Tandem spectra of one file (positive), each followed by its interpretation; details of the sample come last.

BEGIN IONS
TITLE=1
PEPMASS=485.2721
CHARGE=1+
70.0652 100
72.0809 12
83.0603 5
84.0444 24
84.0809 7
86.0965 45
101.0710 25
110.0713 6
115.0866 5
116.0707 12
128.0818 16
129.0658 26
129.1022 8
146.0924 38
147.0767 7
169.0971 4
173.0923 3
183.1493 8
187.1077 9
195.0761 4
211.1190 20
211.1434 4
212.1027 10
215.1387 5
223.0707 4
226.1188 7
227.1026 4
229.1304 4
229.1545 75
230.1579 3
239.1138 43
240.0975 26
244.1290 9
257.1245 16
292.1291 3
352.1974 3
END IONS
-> C21H37N6O7+; most likely C21H36N6O7 as [M+H]+. No structure assigned. Class: Polypeptides. Confidence 0.96. tR 2.7 min.
Annotated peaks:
- m/z 70.0652 C4H8N+
- m/z 72.0809 C4H10N+
- m/z 83.0603 C4H7N2+
- m/z 84.0444 C4H6NO+
- m/z 84.0809 C5H10N+
- m/z 86.0965 C5H12N+
- m/z 101.0710 C4H9N2O+
- m/z 110.0713 C5H8N3+
- m/z 115.0866 C5H11N2O+
- m/z 116.0707 C5H10NO2+
- m/z 128.0818 C5H10N3O+
- m/z 129.0658 C5H9N2O2+
- m/z 129.1022 C6H13N2O+
- m/z 146.0924 C5H12N3O2+
- m/z 147.0767 C5H11N2O3+
- m/z 183.1493 C10H19N2O+
- m/z 187.1077 C8H15N2O3+
- m/z 195.0761 C9H11N2O3+
- m/z 211.1190 C9H15N4O2+
- m/z 211.1434 C11H19N2O2+
- m/z 212.1027 C9H14N3O3+
- m/z 215.1387 C10H19N2O3+
- m/z 223.0707 C10H11N2O4+
- m/z 226.1188 C10H16N3O3+
- m/z 227.1026 C10H15N2O4+
- m/z 229.1545 C11H21N2O3+
- m/z 239.1138 C10H15N4O3+
- m/z 240.0975 C10H14N3O4+
- m/z 244.1290 C10H18N3O4+
- m/z 257.1245 C10H17N4O4+
Structure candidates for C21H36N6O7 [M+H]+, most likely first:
- 0.11 CCC(C)C(NC(=O)C1CCCN1C(=O)C(CCC(N)=O)NC(=O)C(N)CCC(N)=O)C(=O)O (in silico)
- 0.06 CC(C)CC(NC(=O)C1CCCN1C(=O)C(CCC(N)=O)NC(=O)C(N)CCC(N)=O)C(=O)O (in silico)
- 0.83 other

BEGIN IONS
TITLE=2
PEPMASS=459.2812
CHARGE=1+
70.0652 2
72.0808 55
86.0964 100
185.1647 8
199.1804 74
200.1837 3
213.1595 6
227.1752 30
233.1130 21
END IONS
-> Composition C21H39N4O7+; not identified further. Confidence 0.93. tR 2.9 min.
Annotated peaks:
- m/z 72.0808 C4H10N+
- m/z 86.0964 C5H12N+
- m/z 185.1647 C10H21N2O+
- m/z 199.1804 C11H23N2O+
- m/z 213.1595 C11H21N2O2+
- m/z 227.1752 C12H23N2O2+
- m/z 233.1130 C9H17N2O5+

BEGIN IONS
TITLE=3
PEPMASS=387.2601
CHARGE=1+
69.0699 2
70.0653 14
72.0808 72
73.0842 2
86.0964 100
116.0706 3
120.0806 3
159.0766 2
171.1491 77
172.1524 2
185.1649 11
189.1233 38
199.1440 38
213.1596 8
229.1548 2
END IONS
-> C18H35N4O5+; most likely C18H34N4O5 as [M+H]+. No structure assigned. Class: Polypeptides. Confidence 0.98. tR 2.9 min.
Annotated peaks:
- m/z 70.0653 C4H8N+
- m/z 72.0808 C4H10N+
- m/z 86.0964 C5H12N+
- m/z 171.1491 C9H19N2O+
- m/z 185.1649 C10H21N2O+
- m/z 189.1233 C8H17N2O3+
- m/z 199.1440 C10H19N2O2+
- m/z 213.1596 C11H21N2O2+

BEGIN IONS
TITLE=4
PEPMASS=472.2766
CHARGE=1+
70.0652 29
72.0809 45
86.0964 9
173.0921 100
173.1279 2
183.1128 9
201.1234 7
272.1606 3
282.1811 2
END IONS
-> Composition C21H38N5O7+; not identified further. Class: Polypeptides. Confidence 0.99. tR 2.9 min.
Annotated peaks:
- m/z 70.0652 C4H8N+
- m/z 72.0809 C4H10N+
- m/z 86.0964 C5H12N+
- m/z 173.0921 C7H13N2O3+
- m/z 183.1128 C9H15N2O2+
- m/z 201.1234 C9H17N2O3+

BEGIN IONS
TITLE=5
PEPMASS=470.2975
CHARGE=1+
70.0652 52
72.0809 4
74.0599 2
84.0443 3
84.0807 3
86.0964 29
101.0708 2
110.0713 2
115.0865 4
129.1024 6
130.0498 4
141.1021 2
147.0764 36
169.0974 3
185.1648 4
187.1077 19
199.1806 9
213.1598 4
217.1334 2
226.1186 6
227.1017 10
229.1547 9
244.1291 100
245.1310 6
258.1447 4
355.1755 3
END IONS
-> Composition C22H40N5O6+; not identified further. Class: Polypeptides. Confidence 0.99. tR 2.7 min.
Annotated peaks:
- m/z 70.0652 C4H8N+
- m/z 72.0809 C4H10N+
- m/z 86.0964 C5H12N+
- m/z 129.1024 C6H13N2O+
- m/z 147.0764 C5H11N2O3+
- m/z 187.1077 C8H15N2O3+
- m/z 199.1806 C11H23N2O+
- m/z 226.1186 C10H16N3O3+
- m/z 229.1547 C11H21N2O3+
- m/z 244.1291 C10H18N3O4+

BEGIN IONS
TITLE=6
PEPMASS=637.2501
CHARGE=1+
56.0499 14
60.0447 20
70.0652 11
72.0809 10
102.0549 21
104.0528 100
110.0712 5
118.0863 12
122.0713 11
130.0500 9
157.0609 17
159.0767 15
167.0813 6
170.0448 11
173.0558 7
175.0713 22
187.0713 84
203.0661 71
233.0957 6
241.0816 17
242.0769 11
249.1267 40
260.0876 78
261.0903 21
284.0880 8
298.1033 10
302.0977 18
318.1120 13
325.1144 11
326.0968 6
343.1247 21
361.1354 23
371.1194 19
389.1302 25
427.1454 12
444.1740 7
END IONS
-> C24H41N6O12S+; most likely C24H40N6O12S as [M+H]+. No structure assigned. Class: Carboxylic acids and derivatives. Confidence 0.97. tR 2.7 min.
Annotated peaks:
- m/z 56.0499 C3H6N+
- m/z 60.0447 C2H6NO+
- m/z 70.0652 C4H8N+
- m/z 72.0809 C4H10N+
- m/z 102.0549 C4H8NO2+
- m/z 104.0528 C4H10NS+
- m/z 110.0712 C5H8N3+
- m/z 118.0863 C5H12NO2+
- m/z 122.0713 C6H8N3+
- m/z 130.0500 C5H8NO3+
- m/z 157.0609 C6H9N2O3+
- m/z 159.0767 C6H11N2O3+
- m/z 167.0813 C8H11N2O2+
- m/z 170.0448 C7H8NO4+
- m/z 173.0558 C6H9N2O4+
- m/z 175.0713 C6H11N2O4+
- m/z 187.0713 C7H11N2O4+
- m/z 203.0661 C7H11N2O5+
- m/z 241.0816 C10H13N2O5+
- m/z 242.0769 C9H12N3O5+
- m/z 260.0876 C9H14N3O6+
- m/z 284.0880 C11H14N3O6+
- m/z 298.1033 C12H16N3O6+
- m/z 302.0977 C11H16N3O7+
- m/z 325.1144 C13H17N4O6+
- m/z 343.1247 C13H19N4O7+
- m/z 361.1354 C13H21N4O8+
- m/z 389.1302 C14H21N4O9+

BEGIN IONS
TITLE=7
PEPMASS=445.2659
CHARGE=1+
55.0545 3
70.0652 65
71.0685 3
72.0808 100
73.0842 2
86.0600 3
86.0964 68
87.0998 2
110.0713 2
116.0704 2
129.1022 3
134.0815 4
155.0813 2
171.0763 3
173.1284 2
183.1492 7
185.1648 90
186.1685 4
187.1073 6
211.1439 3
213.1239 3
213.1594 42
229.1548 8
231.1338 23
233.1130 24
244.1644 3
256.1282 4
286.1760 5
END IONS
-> C20H37N4O7+; most likely C20H36N4O7 as [M+H]+. No structure assigned. Confidence 0.97. tR 2.7 min.
Annotated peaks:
- m/z 70.0652 C4H8N+
- m/z 72.0808 C4H10N+
- m/z 86.0964 C5H12N+
- m/z 183.1492 C10H19N2O+
- m/z 185.1648 C10H21N2O+
- m/z 187.1073 C8H15N2O3+
- m/z 213.1594 C11H21N2O2+
- m/z 229.1548 C11H21N2O3+
- m/z 231.1338 C10H19N2O4+
- m/z 233.1130 C9H17N2O5+
- m/z 286.1760 C13H24N3O4+
Structure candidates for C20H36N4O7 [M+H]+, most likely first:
- 0.09 CC(C)CC(N)C(=O)NC(C(=O)NC(C(=O)NC(CC(=O)O)C(=O)O)C(C)C)C(C)C (in silico)
- 0.04 CC(C)CC(NC(=O)C(N)C(C)C)C(=O)NC(C(=O)NC(CC(=O)O)C(=O)O)C(C)C (in silico)
- 0.87 other

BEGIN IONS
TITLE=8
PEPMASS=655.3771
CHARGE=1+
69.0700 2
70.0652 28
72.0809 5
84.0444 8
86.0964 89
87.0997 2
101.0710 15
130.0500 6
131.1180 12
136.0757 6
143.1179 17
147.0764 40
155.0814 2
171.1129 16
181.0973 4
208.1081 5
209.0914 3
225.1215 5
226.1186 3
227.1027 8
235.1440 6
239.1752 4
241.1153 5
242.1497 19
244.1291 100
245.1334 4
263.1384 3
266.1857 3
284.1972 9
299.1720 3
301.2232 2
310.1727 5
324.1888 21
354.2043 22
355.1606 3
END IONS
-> C29H51N8O9+; most likely C29H50N8O9 as [M+H]+. No structure assigned. Class: Polypeptides. Confidence 0.99. tR 2.9 min.
Annotated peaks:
- m/z 70.0652 C4H8N+
- m/z 72.0809 C4H10N+
- m/z 84.0444 C4H6NO+
- m/z 86.0964 C5H12N+
- m/z 101.0710 C4H9N2O+
- m/z 130.0500 C5H8NO3+
- m/z 131.1180 C6H15N2O+
- m/z 136.0757 C8H10NO+
- m/z 143.1179 C7H15N2O+
- m/z 147.0764 C5H11N2O3+
- m/z 171.1129 C8H15N2O2+
- m/z 181.0973 C9H13N2O2+
- m/z 208.1081 C10H14N3O2+
- m/z 227.1027 C10H15N2O4+
- m/z 235.1440 C13H19N2O2+
- m/z 239.1752 C13H23N2O2+
- m/z 242.1497 C11H20N3O3+
- m/z 244.1291 C10H18N3O4+
- m/z 284.1972 C14H26N3O3+
- m/z 310.1727 C10H24N5O6+
- m/z 354.2043 C18H24N7O+

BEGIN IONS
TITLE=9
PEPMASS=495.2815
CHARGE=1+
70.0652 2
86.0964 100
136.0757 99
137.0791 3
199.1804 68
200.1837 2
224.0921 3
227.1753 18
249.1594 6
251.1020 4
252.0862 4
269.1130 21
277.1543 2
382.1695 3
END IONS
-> C24H39N4O7+; most likely C24H38N4O7 as [M+H]+. No structure assigned. Class: Polypeptides. Confidence 0.99. tR 2.8 min.
Annotated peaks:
- m/z 86.0964 C5H12N+
- m/z 136.0757 C8H10NO+
- m/z 199.1804 C11H23N2O+
- m/z 227.1753 C12H23N2O2+
- m/z 249.1594 C14H21N2O2+
- m/z 251.1020 C12H15N2O4+
- m/z 269.1130 C12H17N2O5+

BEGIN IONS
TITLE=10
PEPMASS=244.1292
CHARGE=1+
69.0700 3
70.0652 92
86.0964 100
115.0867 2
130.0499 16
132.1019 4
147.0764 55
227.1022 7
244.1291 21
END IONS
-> Composition C10H18N3O4+; not identified further. Class: Carboxylic acids and derivatives. Confidence 1.00. Co-elutes with scan 8, which gives this ion as a fragment: possibly formed in the source. tR 2.8 min.
Annotated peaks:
- m/z 70.0652 C4H8N+
- m/z 86.0964 C5H12N+
- m/z 130.0499 C5H8NO3+
- m/z 147.0764 C5H11N2O3+ (loss of C5H7NO)
- m/z 227.1022 C10H15N2O4+ (loss of NH3)
- m/z 244.1291 C10H18N3O4+ precursor

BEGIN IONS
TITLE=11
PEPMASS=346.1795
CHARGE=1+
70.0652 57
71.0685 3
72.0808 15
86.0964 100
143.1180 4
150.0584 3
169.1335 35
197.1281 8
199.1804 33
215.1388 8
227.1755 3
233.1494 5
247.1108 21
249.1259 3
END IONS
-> C15H28N3O4S+; most likely C15H27N3O4S as [M+H]+. No structure assigned. Class: Carboxylic acids and derivatives. Confidence 0.93. tR 2.7 min.
Annotated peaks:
- m/z 70.0652 C4H8N+
- m/z 72.0808 C4H10N+
- m/z 86.0964 C5H12N+
- m/z 169.1335 C9H17N2O+
- m/z 197.1281 C10H17N2O2+
- m/z 199.1804 C11H23N2O+
- m/z 215.1388 C10H19N2O3+
- m/z 233.1494 C10H21N2O4+
- m/z 247.1108 C10H19N2O3S+ (loss of C5H9NO)
Structure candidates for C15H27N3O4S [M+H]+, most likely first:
- 0.08 Pro-Val-Met, CSCCC(NC(=O)C(NC(=O)C1CCCN1)C(C)C)C(=O)O
- 0.03 Pro-Met-Val, CSCCC(NC(=O)C1CCCN1)C(=O)NC(C(=O)O)C(C)C
- 0.89 other

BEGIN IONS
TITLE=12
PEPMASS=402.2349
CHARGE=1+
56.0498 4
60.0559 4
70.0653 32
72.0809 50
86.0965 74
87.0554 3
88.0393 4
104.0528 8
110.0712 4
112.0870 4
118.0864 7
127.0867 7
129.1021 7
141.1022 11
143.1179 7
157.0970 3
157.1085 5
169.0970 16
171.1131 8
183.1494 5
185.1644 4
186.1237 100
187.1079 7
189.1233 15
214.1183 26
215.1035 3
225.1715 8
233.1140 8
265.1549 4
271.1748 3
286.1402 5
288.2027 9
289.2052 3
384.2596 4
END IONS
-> C17H32N5O6+; most likely C17H31N5O6 as [M+H]+. No structure assigned. Class: Polypeptides. Confidence 0.96. tR 2.7 min.
Annotated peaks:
- m/z 56.0498 C3H6N+
- m/z 70.0653 C4H8N+
- m/z 72.0809 C4H10N+
- m/z 86.0965 C5H12N+
- m/z 88.0393 C3H6NO2+
- m/z 110.0712 C5H8N3+
- m/z 118.0864 C5H12NO2+
- m/z 127.0867 C6H11N2O+
- m/z 129.1021 C6H13N2O+
- m/z 141.1022 C7H13N2O+
- m/z 143.1179 C7H15N2O+
- m/z 157.1085 C6H13N4O+
- m/z 169.0970 C8H13N2O2+
- m/z 171.1131 C8H15N2O2+
- m/z 183.1494 C10H19N2O+
- m/z 186.1237 C8H16N3O2+
- m/z 187.1079 C8H15N2O3+
- m/z 189.1233 C8H17N2O3+
- m/z 214.1183 C9H16N3O3+
- m/z 225.1715 C11H21N4O+
- m/z 233.1140 C9H17N2O5+
- m/z 286.1402 C12H20N3O5+
- m/z 288.2027 C12H26N5O3+

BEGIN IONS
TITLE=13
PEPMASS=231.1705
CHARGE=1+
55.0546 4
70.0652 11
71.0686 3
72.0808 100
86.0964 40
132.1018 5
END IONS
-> C11H23N2O3+; most likely C11H22N2O3 as [M+H]+. No structure assigned. Class: Carboxylic acids and derivatives. Confidence 0.99. tR 2.8 min.
Annotated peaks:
- m/z 55.0546 C4H7+
- m/z 70.0652 C4H8N+
- m/z 72.0808 C4H10N+
- m/z 86.0964 C5H12N+
- m/z 132.1018 C6H14NO2+ (loss of C5H9NO)
Structure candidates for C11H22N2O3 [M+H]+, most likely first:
- 0.08 Valylleucine, CC(C)CC(NC(=O)C(N)C(C)C)C(=O)O
- 0.05 ValylIsoleucine, CCC(C)C(NC(=O)C(N)C(C)C)C(=O)O
- 0.87 other

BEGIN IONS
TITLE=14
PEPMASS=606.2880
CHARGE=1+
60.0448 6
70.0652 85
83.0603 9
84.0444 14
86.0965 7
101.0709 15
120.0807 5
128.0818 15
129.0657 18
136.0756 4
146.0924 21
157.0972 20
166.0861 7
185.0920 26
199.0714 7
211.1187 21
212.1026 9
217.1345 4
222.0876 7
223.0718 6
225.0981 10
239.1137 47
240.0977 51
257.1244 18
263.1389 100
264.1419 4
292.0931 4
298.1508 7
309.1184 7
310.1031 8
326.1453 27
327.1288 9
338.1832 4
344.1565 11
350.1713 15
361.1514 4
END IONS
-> C27H40N7O9+; most likely C27H39N7O9 as [M+H]+. No structure assigned. Class: Polypeptides. Confidence 0.99. tR 3.0 min.
Annotated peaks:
- m/z 60.0448 C2H6NO+
- m/z 70.0652 C4H8N+
- m/z 83.0603 C4H7N2+
- m/z 84.0444 C4H6NO+
- m/z 86.0965 C5H12N+
- m/z 101.0709 C4H9N2O+
- m/z 120.0807 C8H10N+
- m/z 128.0818 C5H10N3O+
- m/z 129.0657 C5H9N2O2+
- m/z 146.0924 C5H12N3O2+
- m/z 157.0972 C7H13N2O2+
- m/z 166.0861 C9H12NO2+
- m/z 185.0920 C8H13N2O3+
- m/z 199.0714 C8H11N2O4+
- m/z 211.1187 C9H15N4O2+
- m/z 212.1026 C9H14N3O3+
- m/z 217.1345 C13H17N2O+
- m/z 222.0876 C10H12N3O3+
- m/z 225.0981 C9H13N4O3+
- m/z 239.1137 C10H15N4O3+
- m/z 240.0977 C10H14N3O4+
- m/z 257.1244 C10H17N4O4+
- m/z 263.1389 C14H19N2O3+
- m/z 298.1508 C12H20N5O4+
- m/z 310.1031 C13H16N3O6+
- m/z 344.1565 C13H22N5O6+
- m/z 361.1514 C17H21N4O5+
Structure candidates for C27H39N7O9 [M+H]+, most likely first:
- 0.23 NC(=O)CCC(N)C(=O)NC(CCC(N)=O)C(=O)NC(CO)C(=O)N1CCCC1C(=O)NC(Cc1ccccc1)C(=O)O (in silico)
- 0.77 other

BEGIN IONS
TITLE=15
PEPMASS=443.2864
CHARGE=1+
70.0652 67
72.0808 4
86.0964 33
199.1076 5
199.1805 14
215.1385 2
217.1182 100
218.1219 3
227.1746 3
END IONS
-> C21H39N4O6+; most likely C21H38N4O6 as [M+H]+. No structure assigned. Class: Polypeptides. Confidence 1.00. tR 2.9 min.
Annotated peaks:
- m/z 70.0652 C4H8N+
- m/z 72.0808 C4H10N+
- m/z 86.0964 C5H12N+
- m/z 199.1076 C9H15N2O3+
- m/z 199.1805 C11H23N2O+
- m/z 217.1182 C9H17N2O4+
Structure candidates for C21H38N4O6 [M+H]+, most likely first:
- 0.05 CCC(C)C(N)C(=O)NC(C(=O)N1CCCC1C(=O)NC(C(=O)O)C(C)O)C(C)CC (in silico)
- 0.04 CCC(C)C(NC(=O)C(N)CC(C)C)C(=O)N1CCCC1C(=O)NC(C(=O)O)C(C)O (in silico)
- 0.03 CCC(C)C(N)C(=O)NC(CC(C)C)C(=O)N1CCCC1C(=O)NC(C(=O)O)C(C)O (in silico)
- 0.88 other

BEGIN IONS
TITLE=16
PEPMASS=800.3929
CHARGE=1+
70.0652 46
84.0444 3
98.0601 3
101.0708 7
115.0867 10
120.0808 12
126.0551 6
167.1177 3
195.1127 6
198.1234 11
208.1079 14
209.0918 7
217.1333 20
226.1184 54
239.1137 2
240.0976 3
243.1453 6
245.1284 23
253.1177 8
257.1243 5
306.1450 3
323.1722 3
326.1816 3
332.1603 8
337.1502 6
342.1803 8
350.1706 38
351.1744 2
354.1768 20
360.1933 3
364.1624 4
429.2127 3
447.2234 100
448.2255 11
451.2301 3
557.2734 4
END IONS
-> C37H54N9O11+; most likely C37H53N9O11 as [M+H]+. No structure assigned. Class: Polypeptides. Confidence 0.97. tR 2.9 min.
Annotated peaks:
- m/z 70.0652 C4H8N+
- m/z 101.0708 C4H9N2O+
- m/z 115.0867 C5H11N2O+
- m/z 120.0808 C8H10N+
- m/z 126.0551 C6H8NO2+
- m/z 195.1127 C10H15N2O2+
- m/z 198.1234 C9H16N3O2+
- m/z 208.1079 C10H14N3O2+
- m/z 209.0918 C10H13N2O3+
- m/z 217.1333 C13H17N2O+
- m/z 226.1184 C10H16N3O3+
- m/z 243.1453 C10H19N4O3+
- m/z 245.1284 C14H17N2O2+
- m/z 253.1177 C12H17N2O4+
- m/z 257.1243 C10H17N4O4+
- m/z 332.1603 C17H22N3O4+
- m/z 342.1803 C19H24N3O3+
- m/z 350.1706 C17H24N3O5+
Structure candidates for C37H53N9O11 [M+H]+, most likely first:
- 0.43 NC(=O)CCC(NC(=O)C1CCCN1)C(=O)NC(CCC(N)=O)C(=O)N1CCCC1C(=O)N1CCCC1C(=O)NC(Cc1ccccc1)C(=O)NC(CO)C(=O)O
- 0.57 other

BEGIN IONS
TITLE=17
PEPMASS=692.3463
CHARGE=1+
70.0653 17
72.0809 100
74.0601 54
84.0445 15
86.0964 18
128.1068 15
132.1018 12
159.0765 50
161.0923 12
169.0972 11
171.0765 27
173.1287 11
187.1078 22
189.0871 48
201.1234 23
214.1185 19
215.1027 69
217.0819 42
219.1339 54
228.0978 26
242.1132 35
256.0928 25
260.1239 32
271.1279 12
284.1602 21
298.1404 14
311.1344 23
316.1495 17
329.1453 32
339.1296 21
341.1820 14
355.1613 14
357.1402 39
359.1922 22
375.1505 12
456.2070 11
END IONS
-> C28H50N7O13+; most likely C28H49N7O13 as [M+H]+. No structure assigned. Confidence 0.98. tR 2.8 min.
Annotated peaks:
- m/z 70.0653 C4H8N+
- m/z 72.0809 C4H10N+
- m/z 74.0601 C3H8NO+
- m/z 84.0445 C4H6NO+
- m/z 86.0964 C5H12N+
- m/z 128.1068 C7H14NO+
- m/z 132.1018 C6H14NO2+
- m/z 159.0765 C6H11N2O3+
- m/z 161.0923 C6H13N2O3+
- m/z 169.0972 C8H13N2O2+
- m/z 171.0765 C7H11N2O3+
- m/z 173.1287 C8H17N2O2+
- m/z 187.1078 C8H15N2O3+
- m/z 189.0871 C7H13N2O4+
- m/z 201.1234 C9H17N2O3+
- m/z 214.1185 C9H16N3O3+
- m/z 215.1027 C9H15N2O4+
- m/z 217.0819 C8H13N2O5+
- m/z 219.1339 C9H19N2O4+
- m/z 228.0978 C9H14N3O4+
- m/z 242.1132 C10H16N3O4+
- m/z 256.0928 C10H14N3O5+
- m/z 260.1239 C10H18N3O5+
- m/z 271.1279 C12H19N2O5+
- m/z 284.1602 C13H22N3O4+
- m/z 316.1495 C13H22N3O6+
- m/z 329.1453 C13H21N4O6+
- m/z 341.1820 C15H25N4O5+
- m/z 355.1613 C15H23N4O6+
- m/z 456.2070 C18H34NO12+

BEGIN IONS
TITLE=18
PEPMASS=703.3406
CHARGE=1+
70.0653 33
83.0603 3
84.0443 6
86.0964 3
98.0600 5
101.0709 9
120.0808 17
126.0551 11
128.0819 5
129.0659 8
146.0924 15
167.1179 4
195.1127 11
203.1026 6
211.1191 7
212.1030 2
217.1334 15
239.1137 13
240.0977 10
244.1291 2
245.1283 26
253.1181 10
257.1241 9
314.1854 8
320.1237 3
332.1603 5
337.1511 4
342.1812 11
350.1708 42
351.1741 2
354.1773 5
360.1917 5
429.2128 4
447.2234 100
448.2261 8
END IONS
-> C32H47N8O10+; most likely C32H46N8O10 as [M+H]+. No structure assigned. Class: Polypeptides. Confidence 0.99. tR 2.9 min.
Annotated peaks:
- m/z 70.0653 C4H8N+
- m/z 84.0443 C4H6NO+
- m/z 98.0600 C5H8NO+
- m/z 101.0709 C4H9N2O+
- m/z 120.0808 C8H10N+
- m/z 126.0551 C6H8NO2+
- m/z 128.0819 C5H10N3O+
- m/z 129.0659 C5H9N2O2+
- m/z 146.0924 C5H12N3O2+
- m/z 195.1127 C10H15N2O2+
- m/z 203.1026 C8H15N2O4+
- m/z 211.1191 C9H15N4O2+
- m/z 217.1334 C13H17N2O+
- m/z 239.1137 C10H15N4O3+
- m/z 240.0977 C10H14N3O4+
- m/z 245.1283 C14H17N2O2+
- m/z 253.1181 C12H17N2O4+
- m/z 257.1241 C10H17N4O4+
- m/z 314.1854 C18H24N3O2+
- m/z 332.1603 C17H22N3O4+
- m/z 342.1812 C19H24N3O3+
- m/z 350.1708 C17H24N3O5+
- m/z 354.1773 C15H24N5O5+
- m/z 360.1917 C19H26N3O4+
Structure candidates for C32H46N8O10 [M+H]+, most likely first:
- 0.21 NC(=O)CCC(N)C(=O)NC(CCC(N)=O)C(=O)N1CCCC1C(=O)N1CCCC1C(=O)NC(Cc1ccccc1)C(=O)NC(CO)C(=O)O (in silico)
- 0.79 other

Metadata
Study organism: Mammalia
Instrument: Q Exactive
This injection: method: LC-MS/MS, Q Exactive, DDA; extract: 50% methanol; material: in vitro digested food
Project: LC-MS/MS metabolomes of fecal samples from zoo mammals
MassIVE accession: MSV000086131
